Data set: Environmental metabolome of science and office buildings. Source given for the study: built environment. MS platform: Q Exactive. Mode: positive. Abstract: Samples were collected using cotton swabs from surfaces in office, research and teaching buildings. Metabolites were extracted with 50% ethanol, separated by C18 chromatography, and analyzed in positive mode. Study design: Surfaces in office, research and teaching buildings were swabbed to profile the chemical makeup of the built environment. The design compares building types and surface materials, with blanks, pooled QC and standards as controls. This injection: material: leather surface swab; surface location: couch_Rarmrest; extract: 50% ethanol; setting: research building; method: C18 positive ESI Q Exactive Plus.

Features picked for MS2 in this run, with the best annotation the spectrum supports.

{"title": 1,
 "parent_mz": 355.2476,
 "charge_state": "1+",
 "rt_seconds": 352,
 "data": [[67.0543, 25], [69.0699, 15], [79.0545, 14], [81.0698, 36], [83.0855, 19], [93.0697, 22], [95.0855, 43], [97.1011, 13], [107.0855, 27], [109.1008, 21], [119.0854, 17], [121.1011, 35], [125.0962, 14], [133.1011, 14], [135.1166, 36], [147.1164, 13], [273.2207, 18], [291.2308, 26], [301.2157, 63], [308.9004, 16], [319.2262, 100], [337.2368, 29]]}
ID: C20H35O5+; most likely C20H34O5 as [M+H]+. No structure assigned. Estimated probability 0.71.
Peak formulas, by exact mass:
  337.2368 C20H33O4+ (H2O lost)
  319.2262 C20H31O3+ (2 H2O lost)
  301.2157 C20H29O2+ (3 H2O lost)
  291.2308 C19H31O2+ (CH2O2 + H2O lost)
  273.2207 C19H29O+ (CH6O4 lost)
  147.1164 C11H15+
  135.1166 C10H15+
  133.1011 C10H13+
  125.0962 C8H13O+
  121.1011 C9H13+
  119.0854 C9H11+
  109.1008 C8H13+
  107.0855 C8H11+
  97.1011 C7H13+
  95.0855 C7H11+
  93.0697 C7H9+
  83.0855 C6H11+
  81.0698 C6H9+
  79.0545 C6H7+
  69.0699 C5H9+
  67.0543 C5H7+

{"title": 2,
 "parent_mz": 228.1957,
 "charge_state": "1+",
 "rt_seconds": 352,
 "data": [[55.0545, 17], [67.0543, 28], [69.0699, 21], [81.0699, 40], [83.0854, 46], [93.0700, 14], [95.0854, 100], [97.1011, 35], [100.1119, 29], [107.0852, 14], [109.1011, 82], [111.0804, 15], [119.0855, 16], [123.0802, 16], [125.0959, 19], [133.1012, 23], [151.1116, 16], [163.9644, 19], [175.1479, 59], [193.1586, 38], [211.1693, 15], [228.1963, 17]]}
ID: Composition C13H26NO2+; not identified further. Class: Fatty Acyls. Estimated probability 1.00.
Peak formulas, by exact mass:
  228.1963 precursor
  211.1693 C13H23O2+ (NH3 lost)
  193.1586 C13H21O+ (H2O + NH3 lost)
  175.1479 C13H19+ (2 H2O + NH3 lost)
  151.1116 C10H15O+ (C3H11NO lost)
  133.1012 C10H13+ (C3H13NO2 lost)
  125.0959 C8H13O+ (C5H13NO lost)
  123.0802 C8H11O+ (C5H15NO lost)
  119.0855 C9H11+ (C4H15NO2 lost)
  111.0804 C7H11O+ (C6H15NO lost)
  109.1011 C8H13+ (C5H13NO2 lost)
  107.0852 C8H11+ (C5H15NO2 lost)
  100.1119 C6H14N+ (C7H12O2 lost)
  97.1011 C7H13+ (C6H13NO2 lost)
  95.0854 C7H11+ (C6H15NO2 lost)
  93.0700 C7H9+ (C6H17NO2 lost)
  83.0854 C6H11+ (C7H15NO2 lost)
  81.0699 C6H9+ (C7H17NO2 lost)
  69.0699 C5H9+ (C8H17NO2 lost)
  67.0543 C5H7+ (C8H19NO2 lost)
  55.0545 C4H7+ (C9H19NO2 lost)

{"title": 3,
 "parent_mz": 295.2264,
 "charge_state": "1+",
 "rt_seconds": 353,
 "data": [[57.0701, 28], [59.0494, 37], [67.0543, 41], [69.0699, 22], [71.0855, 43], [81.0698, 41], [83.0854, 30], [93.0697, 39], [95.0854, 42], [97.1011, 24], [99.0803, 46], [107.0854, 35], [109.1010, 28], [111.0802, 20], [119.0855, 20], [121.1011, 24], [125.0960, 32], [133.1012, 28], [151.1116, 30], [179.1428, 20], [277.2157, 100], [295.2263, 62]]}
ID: Composition C18H31O3+; not identified further. Estimated probability 1.00.
Peak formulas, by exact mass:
  295.2263 precursor
  277.2157 C18H29O2+ (H2O lost)
  179.1428 C12H19O+ (C6H12O2 lost)
  151.1116 C10H15O+ (C8H16O2 lost)
  133.1012 C10H13+ (C8H18O3 lost)
  125.0960 C8H13O+ (C10H18O2 lost)
  121.1011 C9H13+ (C9H18O3 lost)
  119.0855 C9H11+ (C9H20O3 lost)
  111.0802 C7H11O+ (C11H20O2 lost)
  109.1010 C8H13+ (C10H18O3 lost)
  107.0854 C8H11+ (C10H20O3 lost)
  99.0803 C6H11O+ (C12H20O2 lost)
  97.1011 C7H13+ (C11H18O3 lost)
  95.0854 C7H11+
  93.0697 C7H9+
  83.0854 C6H11+
  81.0698 C6H9+
  71.0855 C5H11+
  69.0699 C5H9+
  67.0543 C5H7+
  59.0494 C3H7O+
  57.0701 C4H9+

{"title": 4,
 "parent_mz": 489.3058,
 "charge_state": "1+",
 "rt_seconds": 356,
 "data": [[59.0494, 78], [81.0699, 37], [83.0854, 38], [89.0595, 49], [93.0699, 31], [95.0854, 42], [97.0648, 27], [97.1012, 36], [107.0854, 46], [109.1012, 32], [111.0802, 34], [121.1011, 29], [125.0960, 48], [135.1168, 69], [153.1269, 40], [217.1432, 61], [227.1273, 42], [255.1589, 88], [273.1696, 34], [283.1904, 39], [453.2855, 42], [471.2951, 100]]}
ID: Composition C25H45O9+; not identified further. Class: Glycerolipids. Estimated probability 0.99.
Peak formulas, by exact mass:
  471.2951 C25H43O8+ (H2O lost)
  453.2855 C25H41O7+ (2 H2O lost)
  283.1904 C16H27O4+
  273.1696 C14H25O5+
  255.1589 C14H23O4+
  227.1273 C12H19O4+
  217.1432 C11H21O4+
  153.1269 C10H17O+
  135.1168 C10H15+
  125.0960 C8H13O+
  121.1011 C9H13+
  111.0802 C7H11O+
  109.1012 C8H13+
  107.0854 C8H11+
  97.1012 C7H13+
  97.0648 C6H9O+
  95.0854 C7H11+
  93.0699 C7H9+
  89.0595 C4H9O2+
  83.0854 C6H11+
  81.0699 C6H9+
  59.0494 C3H7O+

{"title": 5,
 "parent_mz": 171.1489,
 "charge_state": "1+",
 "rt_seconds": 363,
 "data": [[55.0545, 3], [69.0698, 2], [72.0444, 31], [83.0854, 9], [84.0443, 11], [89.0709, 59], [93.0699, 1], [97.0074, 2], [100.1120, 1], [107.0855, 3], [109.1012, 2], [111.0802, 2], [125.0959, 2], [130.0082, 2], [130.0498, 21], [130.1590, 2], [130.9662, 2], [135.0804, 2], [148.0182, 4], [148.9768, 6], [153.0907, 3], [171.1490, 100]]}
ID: C9H19N2O+; most likely C9H18N2O as [M+H]+. No structure assigned. Estimated probability 0.92.
Peak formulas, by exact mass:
  171.1490 precursor
  107.0855 C8H11+ (CH8N2O lost)
  89.0709 C3H9N2O+ (C6H10 lost)
  84.0443 C4H6NO+ (C5H13N lost)
  83.0854 C6H11+ (C3H8N2O lost)
  72.0444 C3H6NO+ (C6H13N lost)
  55.0545 C4H7+ (C5H12N2O lost)
Possible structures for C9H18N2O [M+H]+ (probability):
  0.14 3-Cyclohexyl-1,1-dimethylurea, CN(C)C(=O)NC1CCCCC1
  0.86 not listed

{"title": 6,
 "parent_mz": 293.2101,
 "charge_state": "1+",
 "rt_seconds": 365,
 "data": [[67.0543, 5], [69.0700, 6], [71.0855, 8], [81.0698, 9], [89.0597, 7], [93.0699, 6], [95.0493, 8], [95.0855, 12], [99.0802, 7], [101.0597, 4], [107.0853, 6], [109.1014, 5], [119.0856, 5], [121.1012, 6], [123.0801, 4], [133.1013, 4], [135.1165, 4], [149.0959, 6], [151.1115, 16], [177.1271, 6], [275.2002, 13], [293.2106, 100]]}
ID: Composition C18H29O3+; not identified further. Estimated probability 1.00.
Peak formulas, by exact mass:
  293.2106 precursor
  275.2002 C18H27O2+ (H2O lost)
  177.1271 C12H17O+ (C6H12O2 lost)
  151.1115 C10H15O+ (C8H14O2 lost)
  149.0959 C10H13O+ (C8H16O2 lost)
  135.1165 C10H15+ (C8H14O3 lost)
  133.1013 C10H13+ (C8H16O3 lost)
  123.0801 C8H11O+ (C10H18O2 lost)
  121.1012 C9H13+ (C9H16O3 lost)
  119.0856 C9H11+ (C9H18O3 lost)
  109.1014 C8H13+ (C10H16O3 lost)
  107.0853 C8H11+ (C10H18O3 lost)
  101.0597 C5H9O2+ (C13H20O lost)
  99.0802 C6H11O+ (C12H18O2 lost)
  95.0855 C7H11+ (C11H18O3 lost)
  95.0493 C6H7O+ (C12H22O2 lost)
  93.0699 C7H9+
  81.0698 C6H9+
  71.0855 C5H11+
  69.0700 C5H9+
  67.0543 C5H7+

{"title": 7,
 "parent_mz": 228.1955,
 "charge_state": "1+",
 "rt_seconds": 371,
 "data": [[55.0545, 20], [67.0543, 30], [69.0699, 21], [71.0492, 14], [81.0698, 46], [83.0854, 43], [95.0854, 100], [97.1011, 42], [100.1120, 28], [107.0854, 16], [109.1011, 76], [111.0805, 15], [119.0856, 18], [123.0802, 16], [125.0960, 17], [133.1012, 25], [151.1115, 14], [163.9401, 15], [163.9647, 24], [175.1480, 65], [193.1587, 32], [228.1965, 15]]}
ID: Composition C13H26NO2+; not identified further. Class: Fatty Acyls. Estimated probability 1.00.
Peak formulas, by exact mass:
  228.1965 precursor
  193.1587 C13H21O+ (H2O + NH3 lost)
  175.1480 C13H19+ (2 H2O + NH3 lost)
  151.1115 C10H15O+ (C3H11NO lost)
  133.1012 C10H13+ (C3H13NO2 lost)
  125.0960 C8H13O+ (C5H13NO lost)
  123.0802 C8H11O+ (C5H15NO lost)
  119.0856 C9H11+ (C4H15NO2 lost)
  111.0805 C7H11O+ (C6H15NO lost)
  109.1011 C8H13+ (C5H13NO2 lost)
  107.0854 C8H11+ (C5H15NO2 lost)
  100.1120 C6H14N+ (C7H12O2 lost)
  97.1011 C7H13+ (C6H13NO2 lost)
  95.0854 C7H11+ (C6H15NO2 lost)
  83.0854 C6H11+ (C7H15NO2 lost)
  81.0698 C6H9+ (C7H17NO2 lost)
  71.0492 C4H7O+ (C9H19NO lost)
  69.0699 C5H9+ (C8H17NO2 lost)
  67.0543 C5H7+ (C8H19NO2 lost)
  55.0545 C4H7+ (C9H19NO2 lost)

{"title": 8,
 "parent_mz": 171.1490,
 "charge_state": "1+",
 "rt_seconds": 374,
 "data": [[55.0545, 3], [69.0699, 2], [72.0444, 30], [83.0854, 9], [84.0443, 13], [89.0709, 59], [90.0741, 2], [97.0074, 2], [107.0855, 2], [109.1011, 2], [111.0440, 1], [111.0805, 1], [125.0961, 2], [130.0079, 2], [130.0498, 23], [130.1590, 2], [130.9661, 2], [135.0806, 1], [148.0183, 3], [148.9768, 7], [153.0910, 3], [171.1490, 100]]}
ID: C9H19N2O+; most likely C9H18N2O as [M+H]+. No structure assigned. Estimated probability 0.91.
Peak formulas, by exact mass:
  171.1490 precursor
  107.0855 C8H11+ (CH8N2O lost)
  89.0709 C3H9N2O+ (C6H10 lost)
  84.0443 C4H6NO+ (C5H13N lost)
  83.0854 C6H11+ (C3H8N2O lost)
  72.0444 C3H6NO+ (C6H13N lost)
  55.0545 C4H7+ (C5H12N2O lost)
Possible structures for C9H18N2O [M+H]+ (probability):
  0.14 3-Cyclohexyl-1,1-dimethylurea, CN(C)C(=O)NC1CCCCC1
  0.86 not listed

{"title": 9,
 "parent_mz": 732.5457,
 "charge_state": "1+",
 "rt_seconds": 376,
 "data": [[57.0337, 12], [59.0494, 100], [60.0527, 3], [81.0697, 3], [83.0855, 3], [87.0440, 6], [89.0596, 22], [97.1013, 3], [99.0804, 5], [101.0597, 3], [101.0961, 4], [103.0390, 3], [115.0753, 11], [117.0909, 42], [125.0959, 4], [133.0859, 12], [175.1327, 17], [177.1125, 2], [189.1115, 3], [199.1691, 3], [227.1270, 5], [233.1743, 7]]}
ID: C36H74O13, seen as [M+NH4]+; assigned to PPG (12), CC(O)COC(C)COC(C)COC(C)COC(C)COC(C)COC(C)COC(C)COC(C)COC(C)COC(C)COC(C)CO. Class: Organooxygen compounds. Estimated probability 0.90.
Peak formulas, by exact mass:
  233.1743 C12H25O4+
  227.1270 C12H19O4+
  175.1327 C9H19O3+
  133.0859 C6H13O3+
  117.0909 C6H13O2+
  115.0753 C6H11O2+
  99.0804 C6H11O+
  89.0596 C4H9O2+
  87.0440 C4H7O2+
  59.0494 C3H7O+
  57.0337 C3H5O+
Possible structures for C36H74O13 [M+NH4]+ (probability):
  0.90 PPG (12), CC(O)COC(C)COC(C)COC(C)COC(C)COC(C)COC(C)COC(C)COC(C)COC(C)COC(C)COC(C)CO
  0.10 not listed

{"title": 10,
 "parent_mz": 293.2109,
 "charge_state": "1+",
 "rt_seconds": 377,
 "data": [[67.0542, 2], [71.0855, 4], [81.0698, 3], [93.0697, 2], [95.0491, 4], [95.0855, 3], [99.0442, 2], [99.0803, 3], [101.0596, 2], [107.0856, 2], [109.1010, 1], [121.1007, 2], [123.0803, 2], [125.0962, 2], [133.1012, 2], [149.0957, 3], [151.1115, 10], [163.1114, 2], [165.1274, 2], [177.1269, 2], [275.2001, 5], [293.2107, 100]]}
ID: Composition C18H29O3+; not identified further. Estimated probability 1.00.
Peak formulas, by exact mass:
  293.2107 precursor
  275.2001 C18H27O2+ (H2O lost)
  177.1269 C12H17O+ (C6H12O2 lost)
  165.1274 C11H17O+ (C7H12O2 lost)
  163.1114 C11H15O+ (C7H14O2 lost)
  151.1115 C10H15O+ (C8H14O2 lost)
  149.0957 C10H13O+ (C8H16O2 lost)
  133.1012 C10H13+ (C8H16O3 lost)
  125.0962 C8H13O+ (C10H16O2 lost)
  123.0803 C8H11O+ (C10H18O2 lost)
  121.1007 C9H13+ (C9H16O3 lost)
  109.1010 C8H13+ (C10H16O3 lost)
  107.0856 C8H11+ (C10H18O3 lost)
  101.0596 C5H9O2+ (C13H20O lost)
  99.0803 C6H11O+ (C12H18O2 lost)
  99.0442 C5H7O2+ (C13H22O lost)
  95.0855 C7H11+ (C11H18O3 lost)
  95.0491 C6H7O+ (C12H22O2 lost)
  93.0697 C7H9+
  81.0698 C6H9+
  71.0855 C5H11+
  67.0542 C5H7+

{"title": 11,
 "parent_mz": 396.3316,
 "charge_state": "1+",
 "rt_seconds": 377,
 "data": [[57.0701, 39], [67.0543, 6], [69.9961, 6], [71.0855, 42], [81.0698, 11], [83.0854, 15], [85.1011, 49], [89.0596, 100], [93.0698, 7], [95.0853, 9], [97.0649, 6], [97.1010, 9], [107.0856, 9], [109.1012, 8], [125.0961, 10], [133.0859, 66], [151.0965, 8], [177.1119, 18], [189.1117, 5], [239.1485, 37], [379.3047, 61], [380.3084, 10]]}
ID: C20H46NO6+; most likely C20H42O6 as [M+NH4]+. No structure assigned. Class: Organooxygen compounds. Estimated probability 0.95.
Peak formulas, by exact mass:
  379.3047 C20H43O6+ (NH3 lost)
  239.1485 C10H23O6+ (C10H23N lost)
  189.1117 C9H17O4+
  177.1119 C8H17O4+
  151.0965 C6H15O4+
  133.0859 C6H13O3+
  125.0961 C8H13O+
  109.1012 C8H13+
  107.0856 C8H11+
  97.1010 C7H13+
  97.0649 C6H9O+
  95.0853 C7H11+
  93.0698 C7H9+
  89.0596 C4H9O2+
  85.1011 C6H13+
  83.0854 C6H11+
  81.0698 C6H9+
  71.0855 C5H11+
  67.0543 C5H7+
  57.0701 C4H9+
Possible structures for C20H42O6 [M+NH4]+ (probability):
  0.52 2-[2-[2-[2-(2-decoxyethoxy)ethoxy]ethoxy]ethoxy]ethanol, CCCCCCCCCCOCCOCCOCCOCCOCCO
  0.06 CCCCC(C)CCCCOCCOCCOCCOCCOCCO
  0.05 CCCCCCC(C)CCOCCOCCOCCOCCOCCO
  0.04 CC(C)CCCCCCCOCCOCCOCCOCCOCCO
  0.04 CCCCCC(C)CCCOCCOCCOCCOCCOCCO
  0.29 not listed

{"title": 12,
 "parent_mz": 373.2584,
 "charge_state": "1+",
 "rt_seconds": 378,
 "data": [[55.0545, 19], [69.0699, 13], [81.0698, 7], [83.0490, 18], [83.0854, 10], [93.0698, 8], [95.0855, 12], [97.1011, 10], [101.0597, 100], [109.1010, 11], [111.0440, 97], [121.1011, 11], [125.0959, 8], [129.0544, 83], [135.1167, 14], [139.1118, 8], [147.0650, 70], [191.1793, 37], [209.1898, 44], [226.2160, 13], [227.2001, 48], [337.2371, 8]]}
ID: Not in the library, but it fragments like 3-hydroxytetradecanoyl glutamic acid (CCCCCCCCCCCC(O)CC(=O)NC(CCC(=O)O)C(=O)O) offset by -0.9952 = +CH -N. Ion C20H37O6+, neutral C20H36O6. Treat the relationship as a lead only.
Peak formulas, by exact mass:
  337.2371 C20H33O4+ (2 H2O lost)
  209.1898 C14H25O+ (C6H12O5 lost)
  191.1793 C14H23+ (C6H14O6 lost)
  147.0650 C6H11O4+
  139.1118 C9H15O+
  135.1167 C10H15+
  129.0544 C6H9O3+
  121.1011 C9H13+
  109.1010 C8H13+
  101.0597 C5H9O2+
  97.1011 C7H13+
  95.0855 C7H11+
  93.0698 C7H9+
  83.0854 C6H11+
  83.0490 C5H7O+
  81.0698 C6H9+
  69.0699 C5H9+
  55.0545 C4H7+
